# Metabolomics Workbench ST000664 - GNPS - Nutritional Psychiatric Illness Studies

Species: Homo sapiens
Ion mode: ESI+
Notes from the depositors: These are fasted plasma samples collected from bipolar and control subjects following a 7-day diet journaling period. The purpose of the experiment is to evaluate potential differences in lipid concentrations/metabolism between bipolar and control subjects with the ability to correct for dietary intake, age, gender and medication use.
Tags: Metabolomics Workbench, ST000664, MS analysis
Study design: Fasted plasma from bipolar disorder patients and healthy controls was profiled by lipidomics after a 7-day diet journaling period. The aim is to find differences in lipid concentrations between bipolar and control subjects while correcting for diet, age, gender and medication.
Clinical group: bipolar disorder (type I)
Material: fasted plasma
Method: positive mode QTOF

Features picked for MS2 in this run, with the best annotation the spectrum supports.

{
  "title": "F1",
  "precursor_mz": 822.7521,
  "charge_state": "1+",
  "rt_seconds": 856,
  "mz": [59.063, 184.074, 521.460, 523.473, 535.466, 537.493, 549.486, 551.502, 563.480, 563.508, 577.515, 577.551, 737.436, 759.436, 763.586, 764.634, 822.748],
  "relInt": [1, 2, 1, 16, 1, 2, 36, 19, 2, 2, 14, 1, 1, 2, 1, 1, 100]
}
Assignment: Lipid: TG 48:1 (C51H96O6, [M+NH4]+).
Fragment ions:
m/z 822.748 C51H100NO6+ precursor
m/z 563.508 C36H67O4+
m/z 551.502 C35H67O4+
m/z 549.486 C35H65O4+
m/z 537.493 C34H65O4+
m/z 523.473 C33H63O4+

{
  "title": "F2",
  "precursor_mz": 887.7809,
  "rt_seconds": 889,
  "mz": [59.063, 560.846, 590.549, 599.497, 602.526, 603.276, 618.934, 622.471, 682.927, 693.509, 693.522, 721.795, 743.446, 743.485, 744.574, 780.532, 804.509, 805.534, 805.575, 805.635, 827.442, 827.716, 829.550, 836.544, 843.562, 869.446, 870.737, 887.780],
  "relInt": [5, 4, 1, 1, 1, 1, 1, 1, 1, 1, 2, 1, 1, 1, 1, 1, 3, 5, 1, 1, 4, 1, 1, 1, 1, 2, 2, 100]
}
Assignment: Unassigned.

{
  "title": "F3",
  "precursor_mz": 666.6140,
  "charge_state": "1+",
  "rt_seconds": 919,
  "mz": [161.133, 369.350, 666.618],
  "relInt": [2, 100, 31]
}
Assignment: Fragments are those of a cholesteryl ester. Mass fits CE 18:2, C45H76O2, as [M+NH4]+.
Fragment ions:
m/z 666.618 C45H80NO2+ precursor
m/z 369.350 C27H45+

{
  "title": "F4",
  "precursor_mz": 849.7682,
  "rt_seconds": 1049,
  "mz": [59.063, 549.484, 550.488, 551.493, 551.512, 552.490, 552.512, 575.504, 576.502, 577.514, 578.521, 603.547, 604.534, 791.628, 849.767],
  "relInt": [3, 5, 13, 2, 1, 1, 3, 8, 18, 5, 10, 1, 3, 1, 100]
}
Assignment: Unknown.

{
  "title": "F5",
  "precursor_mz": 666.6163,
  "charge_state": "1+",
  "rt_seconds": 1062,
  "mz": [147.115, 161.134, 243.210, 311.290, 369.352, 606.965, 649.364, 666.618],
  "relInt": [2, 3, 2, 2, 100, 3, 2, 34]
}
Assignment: Lipid: CE 18:2 (C45H76O2, [M+NH4]+).
Fragment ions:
m/z 666.618 C45H80NO2+ precursor
m/z 369.352 C27H45+
